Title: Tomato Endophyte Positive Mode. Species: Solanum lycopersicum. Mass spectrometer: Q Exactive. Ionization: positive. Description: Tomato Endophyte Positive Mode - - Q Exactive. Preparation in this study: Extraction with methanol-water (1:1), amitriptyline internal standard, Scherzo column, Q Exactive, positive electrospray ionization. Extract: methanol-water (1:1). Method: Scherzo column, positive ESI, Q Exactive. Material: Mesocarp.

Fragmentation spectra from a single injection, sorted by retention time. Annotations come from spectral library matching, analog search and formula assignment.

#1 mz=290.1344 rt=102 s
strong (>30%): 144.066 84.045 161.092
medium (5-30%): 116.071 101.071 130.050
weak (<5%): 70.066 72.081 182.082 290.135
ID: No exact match. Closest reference: Glu-Gln, NC(=O)CCC(NC(=O)C(N)CCC(=O)O)C(=O)O ([M+H]+ 276.1190), shifted by +14.0157 (+CH2). 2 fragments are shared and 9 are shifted. Formula C11H19N3O6, [M+H]+. Probably one more CH2 (methylated form or homolog); the site is not known.
Peak formulas, by exact mass: 84.045 C4H6NO+ | 101.071 C4H9N2O+ | 116.071 C5H10NO2+ | 130.050 C5H8NO3+ | 144.066 C6H10NO3+ | 161.092 C6H13N2O3+ | 182.082 C9H12NO3+ | 290.135 C11H20N3O6+ (precursor)

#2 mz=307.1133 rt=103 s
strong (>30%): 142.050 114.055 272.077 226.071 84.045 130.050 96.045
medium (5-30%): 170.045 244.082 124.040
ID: C11H19N2O8+; most likely C11H15NO8 as [M+NH4]+. No structure assigned.
Peak formulas, by exact mass: 84.045 C4H6NO+ | 96.045 C5H6NO+ | 114.055 C5H8NO2+ | 124.040 C6H6NO2+ | 130.050 C5H8NO3+ | 142.050 C6H8NO3+ | 170.045 C7H8NO4+ | 226.071 C10H12NO5+ loss of CH7NO3 | 244.082 C10H14NO6+ loss of CH5NO2 | 272.077 C11H14NO7+ loss of H2O + NH3

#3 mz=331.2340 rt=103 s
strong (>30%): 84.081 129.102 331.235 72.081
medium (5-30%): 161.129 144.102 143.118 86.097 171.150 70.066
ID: C15H31N4O4+; most likely C15H30N4O4 as [M+H]+. No structure assigned.
Peak formulas, by exact mass: 70.066 C4H8N+ | 72.081 C4H10N+ | 84.081 C5H10N+ | 86.097 C5H12N+ | 129.102 C6H13N2O+ | 143.118 C7H15N2O+ | 144.102 C7H14NO2+ | 161.129 C7H17N2O2+ | 171.150 C9H19N2O+ | 331.235 C15H31N4O4+ (precursor)

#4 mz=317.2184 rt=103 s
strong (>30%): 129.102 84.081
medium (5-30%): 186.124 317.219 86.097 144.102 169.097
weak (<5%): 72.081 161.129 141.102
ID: C14H29N4O4+; most likely C14H28N4O4 as [M+H]+. No structure assigned.
Peak formulas, by exact mass: 72.081 C4H10N+ | 84.081 C5H10N+ | 86.097 C5H12N+ | 129.102 C6H13N2O+ | 141.102 C7H13N2O+ | 144.102 C7H14NO2+ | 161.129 C7H17N2O2+ | 169.097 C8H13N2O2+ | 186.124 C8H16N3O2+ | 317.219 C14H29N4O4+ (precursor)

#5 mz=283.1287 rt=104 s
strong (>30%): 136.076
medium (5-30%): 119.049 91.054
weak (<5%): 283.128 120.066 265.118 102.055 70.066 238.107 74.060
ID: C13H19N2O5+; most likely C13H18N2O5 as [M+H]+. No structure assigned.
Peak formulas, by exact mass: 91.054 C7H7+ | 119.049 C8H7O+ | 136.076 C8H10NO+ | 283.128 C13H19N2O5+ (precursor)
Possible structures for C13H18N2O5 [M+H]+ (probability): 0.48 tyrosylthreonine, CC(O)C(NC(=O)C(N)Cc1ccc(O)cc1)C(=O)O | 0.52 other

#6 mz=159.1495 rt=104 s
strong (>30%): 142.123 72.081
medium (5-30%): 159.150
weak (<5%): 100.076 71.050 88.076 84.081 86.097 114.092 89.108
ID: C8H19N2O+; most likely C8H18N2O as [M+H]+. No structure assigned.
Peak formulas, by exact mass: 72.081 C4H10N+ loss of C4H9NO | 100.076 C5H10NO+ loss of C3H9N | 142.123 C8H16NO+ loss of NH3 | 159.150 C8H19N2O+ (precursor)
Possible structures for C8H18N2O [M+H]+ (probability): 0.12 CCC=C(O)NCCCCN (in silico) | 0.88 other

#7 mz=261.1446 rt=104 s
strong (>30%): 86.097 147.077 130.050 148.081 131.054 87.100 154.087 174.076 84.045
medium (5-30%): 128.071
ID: C11H21N2O5+; most likely C11H20N2O5 as [M+H]+. No structure assigned. Class: Carboxylic acids and derivatives.
Peak formulas, by exact mass: 84.045 C4H6NO+ | 86.097 C5H12N+ | 128.071 C6H10NO2+ | 130.050 C5H8NO3+ | 147.077 C5H11N2O3+ | 154.087 C8H12NO2+ | 174.076 C7H12NO4+ loss of C4H9NO

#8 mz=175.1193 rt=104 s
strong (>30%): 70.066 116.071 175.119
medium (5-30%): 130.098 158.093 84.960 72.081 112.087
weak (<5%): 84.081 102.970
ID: The ion is C6H15N4O2+. Class: Carboxylic acids and derivatives.
Peak formulas, by exact mass: 70.066 C4H8N+ | 72.081 C4H10N+ | 84.081 C5H10N+ loss of CH5N3O2 | 112.087 C5H10N3+ loss of CH5NO2 | 116.071 C5H10NO2+ loss of CH5N3 | 130.098 C5H12N3O+ loss of CH3NO | 158.093 C6H12N3O2+ loss of NH3 | 175.119 C6H15N4O2+ (precursor)

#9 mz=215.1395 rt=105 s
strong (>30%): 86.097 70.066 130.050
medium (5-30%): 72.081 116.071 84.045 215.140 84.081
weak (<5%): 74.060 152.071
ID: The ion is C10H19N2O3+. Class: Carboxylic acids and derivatives.
Peak formulas, by exact mass: 70.066 C4H8N+ | 72.081 C4H10N+ | 74.060 C3H8NO+ | 84.045 C4H6NO+ | 84.081 C5H10N+ | 86.097 C5H12N+ | 116.071 C5H10NO2+ loss of C5H9NO | 130.050 C5H8NO3+ loss of C5H11N | 215.140 C10H19N2O3+ (precursor)

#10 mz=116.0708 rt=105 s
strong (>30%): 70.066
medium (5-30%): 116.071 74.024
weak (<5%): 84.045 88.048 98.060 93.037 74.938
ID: The ion is C5H10NO2+. Class: Carboxylic acids and derivatives. May be an in-source fragment.
Peak formulas, by exact mass: 70.066 C4H8N+ loss of CH2O2 | 74.024 C2H4NO2+ loss of C3H6 | 116.071 C5H10NO2+ (precursor)

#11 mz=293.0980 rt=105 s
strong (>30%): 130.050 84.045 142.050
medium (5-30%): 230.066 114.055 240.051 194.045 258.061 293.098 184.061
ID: C10H17N2O8+; most likely C10H16N2O8 as [M+H]+. No structure assigned.
Peak formulas, by exact mass: 84.045 C4H6NO+ | 114.055 C5H8NO2+ | 130.050 C5H8NO3+ | 142.050 C6H8NO3+ | 184.061 C8H10NO4+ | 194.045 C9H8NO4+ loss of CH9NO4 | 230.066 C9H12NO6+ loss of CH5NO2 | 240.051 C10H10NO6+ loss of 2 H2O + NH3 | 258.061 C10H12NO7+ loss of H2O + NH3 | 293.098 C10H17N2O8+ (precursor)

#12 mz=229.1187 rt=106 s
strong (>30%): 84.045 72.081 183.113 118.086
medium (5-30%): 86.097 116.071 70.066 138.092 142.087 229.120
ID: The ion is C10H17N2O4+. Class: Carboxylic acids and derivatives.
Peak formulas, by exact mass: 70.066 C4H8N+ | 72.081 C4H10N+ | 84.045 C4H6NO+ | 86.097 C5H12N+ | 116.071 C5H10NO2+ | 118.086 C5H12NO2+ | 138.092 C8H12NO+ loss of C2H5NO3 | 142.087 C7H12NO2+ loss of C3H5NO2 | 183.113 C9H15N2O2+ loss of CH2O2 | 229.120 C10H17N2O4+ (precursor)
Possible structures for C10H16N2O4 [M+H]+ (probability): 0.29 Pyroglutamylvaline, CC(C)C(NC(=O)C1CCC(=O)N1)C(=O)O | 0.07 3-(3,6-dioxo-5-propan-2-ylpiperazin-2-yl)propanoic acid, CC(C)C1NC(=O)C(CCC(=O)O)NC1=O | 0.64 other

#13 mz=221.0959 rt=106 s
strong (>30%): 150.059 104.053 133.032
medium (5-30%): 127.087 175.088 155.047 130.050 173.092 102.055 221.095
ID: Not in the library, but it fragments like Met-C4:0 (CCCC(=O)NC(CCSC)C(=O)O) offset by +0.9952 = +N -CH. (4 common, 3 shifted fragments) So [M+H]+ of C8H16N2O3S. The formula is firmer than the structure.
Peak formulas, by exact mass: 102.055 C4H8NO2+ | 104.053 C4H10NS+ | 127.087 C6H11N2O+ loss of C2H6O2S | 133.032 C5H9O2S+ loss of C3H8N2O | 150.059 C5H12NO2S+ loss of C3H5NO | 173.092 C7H13N2O3+ loss of CH4S | 221.095 C8H17N2O3S+ (precursor)

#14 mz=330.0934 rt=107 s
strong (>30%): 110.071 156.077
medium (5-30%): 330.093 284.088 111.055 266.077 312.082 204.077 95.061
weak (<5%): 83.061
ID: C12H16N3O8+; most likely C12H15N3O8 as [M+H]+. No structure assigned.
Peak formulas, by exact mass: 83.061 C4H7N2+ | 95.061 C5H7N2+ | 110.071 C5H8N3+ | 111.055 C5H7N2O+ | 156.077 C6H10N3O2+ | 204.077 C10H10N3O2+ | 266.077 C11H12N3O5+ loss of CH2O2 + H2O | 284.088 C11H14N3O6+ loss of CH2O2 | 312.082 C12H14N3O7+ loss of H2O | 330.093 C12H16N3O8+ (precursor)
Possible structures for C12H15N3O8 [M+H]+ (probability): 0.13 O=C(O)CC(O)(CC(=O)NC(Cc1cnc[nH]1)C(=O)O)C(=O)O (in silico) | 0.06 O=C(O)CC(O)(CC(=O)O)C(=O)NC(Cc1cnc[nH]1)C(=O)O (in silico) | 0.81 other

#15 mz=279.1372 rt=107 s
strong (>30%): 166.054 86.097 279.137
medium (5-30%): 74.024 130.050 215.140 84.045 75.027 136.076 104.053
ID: C11H23N2O4S+; most likely C11H22N2O4S as [M+H]+. No structure assigned. Class: Carboxylic acids and derivatives.
Peak formulas, by exact mass: 74.024 C2H4NO2+ | 84.045 C4H6NO+ | 86.097 C5H12N+ | 104.053 C4H10NS+ | 130.050 C5H8NO3+ | 136.076 C8H10NO+ | 166.054 C5H12NO3S+ | 215.140 C10H19N2O3+ loss of CH4OS | 279.137 C11H23N2O4S+ (precursor)
Possible structures for C11H22N2O4S [M+H]+ (probability): 0.39 Ile-Met(O), CCC(C)C(N)C(=O)NC(CC[S+](C)[O-])C(=O)O | 0.18 CC(C)CC(N)C(=O)NC(CCS(C)=O)C(=O)O | 0.43 other

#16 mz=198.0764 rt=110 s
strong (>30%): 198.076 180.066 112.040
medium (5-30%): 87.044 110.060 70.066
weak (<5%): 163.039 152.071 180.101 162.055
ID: The ion is C9H12NO4+. May be an in-source fragment.
Peak formulas, by exact mass: 70.066 C4H8N+ | 87.044 C4H7O2+ | 110.060 C6H8NO+ loss of C3H4O3 | 112.040 C5H6NO2+ loss of C4H6O2 | 152.071 C8H10NO2+ loss of CH2O2 | 162.055 C9H8NO2+ loss of 2 H2O | 163.039 C9H7O3+ loss of H2O + NH3 | 180.066 C9H10NO3+ loss of H2O | 198.076 C9H12NO4+ (precursor)

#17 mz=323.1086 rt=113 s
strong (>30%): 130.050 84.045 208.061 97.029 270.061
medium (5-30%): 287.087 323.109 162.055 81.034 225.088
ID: C11H19N2O9+; most likely C11H18N2O9 as [M+H]+. No structure assigned.
Peak formulas, by exact mass: 81.034 C5H5O+ | 84.045 C4H6NO+ | 97.029 C5H5O2+ | 130.050 C5H8NO3+ | 162.055 C9H8NO2+ | 208.061 C10H10NO4+ | 225.088 C10H13N2O4+ loss of CH6O5 | 270.061 C11H12NO7+ loss of 2 H2O + NH3 | 287.087 C11H15N2O7+ loss of 2 H2O | 323.109 C11H19N2O9+ (precursor)

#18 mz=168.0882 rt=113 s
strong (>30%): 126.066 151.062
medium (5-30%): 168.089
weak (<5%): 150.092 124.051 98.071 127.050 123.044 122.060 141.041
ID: C6H10N5O+; most likely C6H9N5O as [M+H]+. No structure assigned. Class: Diazines.
Peak formulas, by exact mass: 126.066 C5H8N3O+ loss of CH2N2 | 151.062 C6H7N4O+ loss of NH3 | 168.089 C6H10N5O+ (precursor)

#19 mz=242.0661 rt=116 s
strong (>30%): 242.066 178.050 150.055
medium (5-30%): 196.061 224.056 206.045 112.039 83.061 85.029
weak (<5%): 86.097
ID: C10H12NO6+; most likely C10H11NO6 as [M+H]+. No structure assigned.
Peak formulas, by exact mass: 85.029 C4H5O2+ | 112.039 C5H6NO2+ | 150.055 C8H8NO2+ loss of C2H4O4 | 178.050 C9H8NO3+ loss of CH2O2 + H2O | 196.061 C9H10NO4+ loss of CH2O2 | 206.045 C10H8NO4+ loss of 2 H2O | 224.056 C10H10NO5+ loss of H2O | 242.066 C10H12NO6+ (precursor)
Possible structures for C10H11NO6 [M+H]+ (probability): 0.42 2-(3-methyl-2,5-dioxopyrrol-1-yl)pentanedioic acid, CC1=CC(=O)N(C(CCC(=O)O)C(=O)O)C1=O | 0.04 2-(4-methyl-2,5-dioxopyrrol-3-yl)pentanedioic acid, CC1=C(C(CCC(=O)O)C(=O)O)C(=O)NC1=O | 0.54 other

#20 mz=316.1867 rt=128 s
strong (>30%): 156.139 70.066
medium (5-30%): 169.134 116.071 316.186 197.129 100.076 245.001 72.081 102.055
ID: C14H26N3O5+; most likely C14H25N3O5 as [M+H]+. No structure assigned.
Peak formulas, by exact mass: 70.066 C4H8N+ | 72.081 C4H10N+ | 100.076 C5H10NO+ | 102.055 C4H8NO2+ | 116.071 C5H10NO2+ | 156.139 C9H18NO+ | 169.134 C9H17N2O+ | 197.129 C10H17N2O2+ | 316.186 C14H26N3O5+ (precursor)

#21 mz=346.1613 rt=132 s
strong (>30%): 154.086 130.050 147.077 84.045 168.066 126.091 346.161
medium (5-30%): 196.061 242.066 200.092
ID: C14H24N3O7+; most likely C14H23N3O7 as [M+H]+. No structure assigned. Class: Carboxylic acids and derivatives.
Peak formulas, by exact mass: 84.045 C4H6NO+ | 126.091 C7H12NO+ | 130.050 C5H8NO3+ | 147.077 C5H11N2O3+ | 154.086 C8H12NO2+ | 168.066 C8H10NO3+ | 196.061 C9H10NO4+ | 200.092 C9H14NO4+ | 242.066 C10H12NO6+ | 346.161 C14H24N3O7+ (precursor)

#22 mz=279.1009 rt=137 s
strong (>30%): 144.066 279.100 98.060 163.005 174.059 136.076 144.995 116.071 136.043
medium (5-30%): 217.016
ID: C10H19N2O5S+; most likely C10H18N2O5S as [M+H]+. No structure assigned. Class: Carboxylic acids and derivatives.
Peak formulas, by exact mass: 98.060 C5H8NO+ | 116.071 C5H10NO2+ | 136.043 C4H10NO2S+ | 136.076 C8H10NO+ | 144.066 C6H10NO3+ | 144.995 C5H5O3S+ | 163.005 C5H7O4S+ | 174.059 C7H12NO2S+ | 279.100 C10H19N2O5S+ (precursor)
Possible structures for C10H18N2O5S [M+H]+ (probability): 0.17 CC(=O)NC(CCSCCC(N)C(=O)O)C(=O)O (in silico) | 0.83 other

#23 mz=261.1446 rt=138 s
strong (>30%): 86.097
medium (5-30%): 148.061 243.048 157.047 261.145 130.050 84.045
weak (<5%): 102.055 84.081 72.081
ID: C11H20N2O5, [M+H]+: Leu-Glu or an isomer (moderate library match). N(C(=O)C(N)CC(C)C)C(CCC(=O)O)C(=O)O The isomer Isoleucylglutamate (CCC(C)C(N)C(=O)NC(CCC(=O)O)C(=O)O) fits about as well.
Peak formulas, by exact mass: 72.081 C4H10N+ | 84.045 C4H6NO+ | 84.081 C5H10N+ | 86.097 C5H12N+ | 102.055 C4H8NO2+ | 130.050 C5H8NO3+ | 148.061 C5H10NO4+ | 261.145 C11H21N2O5+ (precursor)

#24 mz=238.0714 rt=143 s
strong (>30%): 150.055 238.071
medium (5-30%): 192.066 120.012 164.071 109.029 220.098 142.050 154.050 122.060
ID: C11H12NO5+; most likely C11H11NO5 as [M+H]+. No structure assigned.
Peak formulas, by exact mass: 109.029 C6H5O2+ | 122.060 C7H8NO+ | 142.050 C6H8NO3+ loss of C5H4O2 | 150.055 C8H8NO2+ loss of C3H4O3 | 154.050 C7H8NO3+ loss of C4H4O2 | 164.071 C9H10NO2+ loss of C2H2O3 | 192.066 C10H10NO3+ loss of CH2O2 | 238.071 C11H12NO5+ (precursor)

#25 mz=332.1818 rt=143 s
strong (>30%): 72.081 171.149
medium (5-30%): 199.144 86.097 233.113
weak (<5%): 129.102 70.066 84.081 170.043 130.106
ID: C14H26N3O6+; most likely C14H25N3O6 as [M+H]+. No structure assigned. Class: Polypeptides.
Peak formulas, by exact mass: 72.081 C4H10N+ | 86.097 C5H12N+ | 129.102 C6H13N2O+ | 171.149 C9H19N2O+ | 199.144 C10H19N2O2+ | 233.113 C9H17N2O5+ loss of C5H9NO
Possible structures for C14H25N3O6 [M+H]+ (probability): 0.48 Val-Val-Asp, CC(C)C(N)C(=O)NC(C(=O)NC(CC(=O)O)C(=O)O)C(C)C | 0.52 other

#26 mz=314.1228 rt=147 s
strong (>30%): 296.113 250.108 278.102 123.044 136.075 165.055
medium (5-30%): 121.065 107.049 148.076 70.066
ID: Tentative composition C14H20NO7+.
Peak formulas, by exact mass: 70.066 C4H8N+ | 107.049 C7H7O+ | 121.065 C8H9O+ | 123.044 C7H7O2+ | 136.075 C8H10NO+ | 148.076 C9H10NO+ | 165.055 C9H9O3+ | 250.108 C13H16NO4+ loss of CH2O2 + H2O | 278.102 C14H16NO5+ loss of 2 H2O | 296.113 C14H18NO6+ loss of H2O

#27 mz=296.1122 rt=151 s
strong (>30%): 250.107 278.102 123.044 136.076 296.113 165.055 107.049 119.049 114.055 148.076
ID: The ion is C14H18NO6+.
Peak formulas, by exact mass: 107.049 C7H7O+ | 114.055 C5H8NO2+ | 119.049 C8H7O+ | 123.044 C7H7O2+ | 136.076 C8H10NO+ | 148.076 C9H10NO+ | 165.055 C9H9O3+ | 250.107 C13H16NO4+ loss of CH2O2 | 278.102 C14H16NO5+ loss of H2O | 296.113 C14H18NO6+ (precursor)

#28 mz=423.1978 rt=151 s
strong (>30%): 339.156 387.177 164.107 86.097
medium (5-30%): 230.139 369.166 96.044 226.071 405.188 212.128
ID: C17H31N2O10+; most likely C17H30N2O10 as [M+H]+. No structure assigned. Class: Carboxylic acids and derivatives.
Peak formulas, by exact mass: 86.097 C5H12N+ | 96.044 C5H6NO+ | 164.107 C10H14NO+ | 212.128 C11H18NO3+ | 226.071 C10H12NO5+ | 230.139 C11H20NO4+ | 339.156 C16H23N2O6+ loss of CH8O4 | 369.166 C17H25N2O7+ loss of 3 H2O | 387.177 C17H27N2O8+ loss of 2 H2O | 405.188 C17H29N2O9+ loss of H2O
Possible structures for C17H30N2O10 [M+H]+ (probability): 0.14 CC(C)CC(NCC(=O)C(O)C(O)C(O)CO)C(=O)NC(CCC(=O)O)C(=O)O (in silico) | 0.05 N-Fructosyl isoleucylglutamate, CCC(C)C(NCC1(O)OCC(O)C(O)C1O)C(=O)NC(CCC(=O)O)C(=O)O | 0.03 CCC(C)C(NCC(=O)C(O)C(O)C(O)CO)C(=O)NC(CCC(=O)O)C(=O)O (in silico) | 0.78 other

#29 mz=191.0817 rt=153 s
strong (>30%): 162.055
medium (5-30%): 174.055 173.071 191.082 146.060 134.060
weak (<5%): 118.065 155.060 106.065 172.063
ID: C10H11N2O2+; most likely C10H10N2O2 as [M+H]+. No structure assigned.
Peak formulas, by exact mass: 134.060 C8H8NO+ loss of C2H3NO | 146.060 C9H8NO+ loss of CH3NO | 162.055 C9H8NO2+ loss of CH3N | 173.071 C10H9N2O+ loss of H2O | 174.055 C10H8NO2+ loss of NH3 | 191.082 C10H11N2O2+ (precursor)

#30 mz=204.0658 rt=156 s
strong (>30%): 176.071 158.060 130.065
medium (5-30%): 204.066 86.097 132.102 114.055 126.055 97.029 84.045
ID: The ion is C11H10NO3+.
Peak formulas, by exact mass: 84.045 C4H6NO+ | 97.029 C5H5O2+ | 130.065 C9H8N+ loss of C2H2O3 | 158.060 C10H8NO+ loss of CH2O2 | 176.071 C10H10NO2+ loss of CO | 204.066 C11H10NO3+ (precursor)

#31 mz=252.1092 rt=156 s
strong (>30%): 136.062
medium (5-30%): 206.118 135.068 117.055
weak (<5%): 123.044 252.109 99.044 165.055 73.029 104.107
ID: Level 3: C10H13N5O3 | [M+H]+ | Deoxyadenosine or isomer | n1cnc2c(ncn2C2CC(O)C(CO)O2)c1N.
Peak formulas, by exact mass: 73.029 C3H5O2+ | 99.044 C5H7O2+ | 117.055 C5H9O3+ | 136.062 C5H6N5+ | 252.109 C10H14N5O3+ (precursor)

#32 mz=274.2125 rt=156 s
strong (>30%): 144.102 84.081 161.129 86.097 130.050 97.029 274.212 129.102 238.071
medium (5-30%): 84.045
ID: C13H28N3O3+; most likely C13H27N3O3 as [M+H]+. No structure assigned. Class: Carboxylic acids and derivatives.
Peak formulas, by exact mass: 84.045 C4H6NO+ | 84.081 C5H10N+ | 86.097 C5H12N+ | 97.029 C5H5O2+ | 129.102 C6H13N2O+ | 130.050 C5H8NO3+ | 144.102 C7H14NO2+ | 161.129 C7H17N2O2+ | 274.212 C13H28N3O3+ (precursor)

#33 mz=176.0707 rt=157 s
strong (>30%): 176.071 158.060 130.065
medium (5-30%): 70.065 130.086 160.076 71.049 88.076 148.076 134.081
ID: The ion is C10H10NO2+. Co-elutes with 30, which gives this ion as a fragment: possibly formed in the source.
Peak formulas, by exact mass: 71.049 C4H7O+ | 130.065 C9H8N+ loss of CH2O2 | 148.076 C9H10NO+ loss of CO | 158.060 C10H8NO+ loss of H2O | 176.071 C10H10NO2+ (precursor)

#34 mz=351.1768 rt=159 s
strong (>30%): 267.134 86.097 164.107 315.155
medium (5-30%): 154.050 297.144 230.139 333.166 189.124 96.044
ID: C14H27N2O8+; most likely C14H26N2O8 as [M+H]+. No structure assigned.
Peak formulas, by exact mass: 86.097 C5H12N+ | 96.044 C5H6NO+ | 154.050 C7H8NO3+ | 164.107 C10H14NO+ | 189.124 C8H17N2O3+ | 230.139 C11H20NO4+ | 267.134 C13H19N2O4+ loss of CH8O4 | 297.144 C14H21N2O5+ loss of 3 H2O | 315.155 C14H23N2O6+ loss of 2 H2O | 333.166 C14H25N2O7+ loss of H2O
Possible structures for C14H26N2O8 [M+H]+ (probability): 0.10 CC(C)CC(NCC(=O)C(O)C(O)C(O)CO)C(=O)NCC(=O)O (in silico) | 0.03 CC(C)CC(NC(C=O)C(O)C(O)C(O)CO)C(=O)NCC(=O)O (in silico) | 0.87 other

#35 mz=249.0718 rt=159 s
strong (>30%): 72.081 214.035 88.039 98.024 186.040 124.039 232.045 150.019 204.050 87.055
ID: C8H13N2O7+; most likely C8H12N2O7 as [M+H]+. No structure assigned.
Peak formulas, by exact mass: 72.081 C4H10N+ | 87.055 C3H7N2O+ | 88.039 C3H6NO2+ | 98.024 C4H4NO2+ | 124.039 C6H6NO2+ | 150.019 C7H4NO3+ loss of CH9NO4 | 186.040 C7H8NO5+ loss of CH5NO2 | 204.050 C7H10NO6+ loss of CH3NO | 214.035 C8H8NO6+ loss of H2O + NH3 | 232.045 C8H10NO7+ loss of NH3
Possible structures for C8H12N2O7 [M+H]+ (probability): 0.20 NC(=O)CC(NC(=O)C(O)CC(=O)O)C(=O)O (in silico) | 0.06 Aspartyl-Aspartate, NC(CC(=O)O)C(=O)NC(CC(=O)O)C(=O)O | 0.74 other

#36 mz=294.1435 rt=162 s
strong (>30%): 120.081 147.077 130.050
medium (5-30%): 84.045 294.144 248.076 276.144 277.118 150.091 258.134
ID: Tentative: Phe-Gln (C14H19N3O4, [M+H]+), NC(=O)CCC(NC(=O)C(N)Cc1ccccc1)C(=O)O, or a close isomer.
Peak formulas, by exact mass: 84.045 C4H6NO+ | 120.081 C8H10N+ | 130.050 C5H8NO3+ | 147.077 C5H11N2O3+ | 277.118 C14H17N2O4+ loss of NH3 | 294.144 C14H20N3O4+ (precursor)

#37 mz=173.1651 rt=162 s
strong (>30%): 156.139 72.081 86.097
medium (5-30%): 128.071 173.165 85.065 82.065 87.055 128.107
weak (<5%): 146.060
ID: C9H21N2O+; most likely C9H20N2O as [M+H]+. No structure assigned.
Peak formulas, by exact mass: 72.081 C4H10N+ | 82.065 C5H8N+ loss of C4H13NO | 85.065 C5H9O+ loss of C4H12N2 | 86.097 C5H12N+ loss of C4H9NO | 87.055 C3H7N2O+ loss of C6H14 | 128.107 C7H14NO+ loss of C2H7N | 156.139 C9H18NO+ loss of NH3 | 173.165 C9H21N2O+ (precursor)

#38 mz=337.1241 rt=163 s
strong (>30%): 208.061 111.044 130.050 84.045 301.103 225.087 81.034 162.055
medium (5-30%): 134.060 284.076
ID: C12H21N2O9+; most likely C12H20N2O9 as [M+H]+. No structure assigned.
Peak formulas, by exact mass: 81.034 C5H5O+ | 84.045 C4H6NO+ | 111.044 C6H7O2+ | 130.050 C5H8NO3+ | 134.060 C8H8NO+ | 162.055 C9H8NO2+ | 208.061 C10H10NO4+ | 225.087 C10H13N2O4+ | 284.076 C12H14NO7+ loss of 2 H2O + NH3 | 301.103 C12H17N2O7+ loss of 2 H2O
